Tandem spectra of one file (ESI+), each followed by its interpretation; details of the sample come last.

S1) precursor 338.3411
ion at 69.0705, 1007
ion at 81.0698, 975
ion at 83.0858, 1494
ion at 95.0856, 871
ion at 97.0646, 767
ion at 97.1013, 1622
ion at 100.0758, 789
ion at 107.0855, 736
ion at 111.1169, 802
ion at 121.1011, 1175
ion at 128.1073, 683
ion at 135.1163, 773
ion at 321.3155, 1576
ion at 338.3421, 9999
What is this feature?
C22H44NO+; most likely C22H43NO as [M+H]+. No structure assigned. Likely class: Fatty Acyls. (p = 0.94). Retention 1095 s.

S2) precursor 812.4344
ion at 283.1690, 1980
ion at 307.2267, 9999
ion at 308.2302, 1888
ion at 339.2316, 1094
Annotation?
Unknown. Retention 1097 s.

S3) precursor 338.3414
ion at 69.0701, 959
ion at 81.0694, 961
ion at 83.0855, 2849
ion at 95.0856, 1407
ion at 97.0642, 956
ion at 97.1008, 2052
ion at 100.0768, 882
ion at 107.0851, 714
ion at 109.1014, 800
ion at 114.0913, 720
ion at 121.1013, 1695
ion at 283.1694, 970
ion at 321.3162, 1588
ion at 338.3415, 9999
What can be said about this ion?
Main product ions: 121.1013 C9H13+, 97.1008 C7H13+, 95.0856 C7H11+, 83.0855 C6H11+. C22H44NO+; most likely C22H43NO as [M+H]+. No structure assigned. Likely class: Fatty Acyls. (p = 0.93). Retention 1098 s.

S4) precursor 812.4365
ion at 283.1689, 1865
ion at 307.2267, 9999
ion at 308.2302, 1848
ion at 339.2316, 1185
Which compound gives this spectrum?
Unknown. Retention 1098 s.

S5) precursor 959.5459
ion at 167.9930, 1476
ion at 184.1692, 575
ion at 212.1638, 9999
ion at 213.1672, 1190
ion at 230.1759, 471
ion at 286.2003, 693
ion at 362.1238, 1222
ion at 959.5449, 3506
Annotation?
Unassigned. Retention 1102 s.

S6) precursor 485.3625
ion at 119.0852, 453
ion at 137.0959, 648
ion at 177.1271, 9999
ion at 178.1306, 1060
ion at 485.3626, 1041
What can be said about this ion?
No annotation. Retention 1104 s.

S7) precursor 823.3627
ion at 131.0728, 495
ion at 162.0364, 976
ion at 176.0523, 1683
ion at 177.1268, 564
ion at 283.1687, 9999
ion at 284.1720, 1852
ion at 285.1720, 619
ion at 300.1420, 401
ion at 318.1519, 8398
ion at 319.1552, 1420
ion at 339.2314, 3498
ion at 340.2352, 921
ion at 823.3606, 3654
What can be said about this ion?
Unassigned. Retention 1106 s.

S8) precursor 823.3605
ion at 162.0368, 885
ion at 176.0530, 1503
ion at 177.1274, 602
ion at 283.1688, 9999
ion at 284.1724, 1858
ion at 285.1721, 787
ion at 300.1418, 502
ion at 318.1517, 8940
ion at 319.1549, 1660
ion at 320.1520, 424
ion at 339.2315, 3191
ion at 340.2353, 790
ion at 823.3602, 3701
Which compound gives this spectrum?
Not annotated. Retention 1107 s.

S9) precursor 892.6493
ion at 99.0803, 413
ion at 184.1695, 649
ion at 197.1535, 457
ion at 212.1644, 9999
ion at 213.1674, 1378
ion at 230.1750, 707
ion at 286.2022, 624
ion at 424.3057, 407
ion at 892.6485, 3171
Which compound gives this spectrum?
Unassigned. Retention 1111 s.

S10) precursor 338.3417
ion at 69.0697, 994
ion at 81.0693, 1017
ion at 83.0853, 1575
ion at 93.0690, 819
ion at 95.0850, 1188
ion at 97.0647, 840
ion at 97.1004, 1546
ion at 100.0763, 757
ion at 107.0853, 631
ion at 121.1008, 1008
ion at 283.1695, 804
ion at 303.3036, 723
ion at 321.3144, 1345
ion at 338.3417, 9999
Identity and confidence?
C22H44NO+; most likely C22H43NO as [M+H]+. No structure assigned. Likely class: Fatty Acyls. (p = 0.91). Retention 1113 s.

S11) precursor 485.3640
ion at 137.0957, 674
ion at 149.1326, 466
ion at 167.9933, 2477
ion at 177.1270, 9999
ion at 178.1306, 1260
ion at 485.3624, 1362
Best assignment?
Unknown. Retention 1121 s.

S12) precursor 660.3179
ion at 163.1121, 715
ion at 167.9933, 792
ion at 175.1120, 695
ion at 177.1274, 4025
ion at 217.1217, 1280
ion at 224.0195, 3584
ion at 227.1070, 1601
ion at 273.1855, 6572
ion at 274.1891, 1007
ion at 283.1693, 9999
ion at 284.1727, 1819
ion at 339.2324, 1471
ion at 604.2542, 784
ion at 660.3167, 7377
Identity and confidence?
Not annotated. Retention 1124 s.

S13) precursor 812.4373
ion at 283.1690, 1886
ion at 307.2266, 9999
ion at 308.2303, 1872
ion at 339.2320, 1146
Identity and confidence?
Unknown. Retention 1125 s.

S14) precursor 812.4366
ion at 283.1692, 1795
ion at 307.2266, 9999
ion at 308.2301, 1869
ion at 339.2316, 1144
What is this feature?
Unassigned. Retention 1126 s.

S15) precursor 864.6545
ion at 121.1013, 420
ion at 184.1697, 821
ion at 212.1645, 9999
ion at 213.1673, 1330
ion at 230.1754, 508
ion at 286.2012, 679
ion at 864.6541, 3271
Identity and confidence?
Unknown. Retention 1130 s.

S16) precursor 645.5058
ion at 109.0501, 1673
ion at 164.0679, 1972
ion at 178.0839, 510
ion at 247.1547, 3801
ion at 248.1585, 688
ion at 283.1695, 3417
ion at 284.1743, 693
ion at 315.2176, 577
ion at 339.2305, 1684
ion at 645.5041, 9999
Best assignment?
Unassigned. Retention 1132 s.

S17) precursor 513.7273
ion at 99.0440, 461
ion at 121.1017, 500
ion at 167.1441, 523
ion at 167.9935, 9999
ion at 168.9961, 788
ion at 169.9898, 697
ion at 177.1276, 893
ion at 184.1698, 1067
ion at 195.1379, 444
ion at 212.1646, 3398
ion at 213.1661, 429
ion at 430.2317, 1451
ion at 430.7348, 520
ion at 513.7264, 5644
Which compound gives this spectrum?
Unknown. Retention 1134 s.

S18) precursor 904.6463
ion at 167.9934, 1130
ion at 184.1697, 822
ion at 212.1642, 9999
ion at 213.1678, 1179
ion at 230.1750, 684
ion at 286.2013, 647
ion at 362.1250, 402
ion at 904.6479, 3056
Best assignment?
Unassigned. Retention 1135 s.

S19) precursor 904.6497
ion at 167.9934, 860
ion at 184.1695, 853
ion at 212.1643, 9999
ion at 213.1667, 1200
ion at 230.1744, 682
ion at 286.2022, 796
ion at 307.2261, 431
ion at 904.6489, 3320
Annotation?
Not annotated. Retention 1136 s.

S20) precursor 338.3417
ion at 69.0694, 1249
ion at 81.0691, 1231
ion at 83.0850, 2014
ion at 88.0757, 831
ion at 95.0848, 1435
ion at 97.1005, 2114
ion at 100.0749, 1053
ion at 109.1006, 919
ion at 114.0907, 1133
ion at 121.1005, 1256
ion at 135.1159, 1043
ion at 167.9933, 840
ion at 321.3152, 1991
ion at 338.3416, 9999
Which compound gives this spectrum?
Main product ions: 321.3152 C22H41O+, 97.1005 C7H13+, 83.0850 C6H11+. C22H44NO+; most likely C22H43NO as [M+H]+. No structure assigned. Likely class: Fatty Acyls. (p = 0.94). Retention 1142 s.

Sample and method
Organism: Burkholderia cenocepacia
Acquired on: impact II
Sample metadata: method: positive mode, impact II; medium: M9 minimal medium; extract: C18 SPE; strain: J2315
Dataset: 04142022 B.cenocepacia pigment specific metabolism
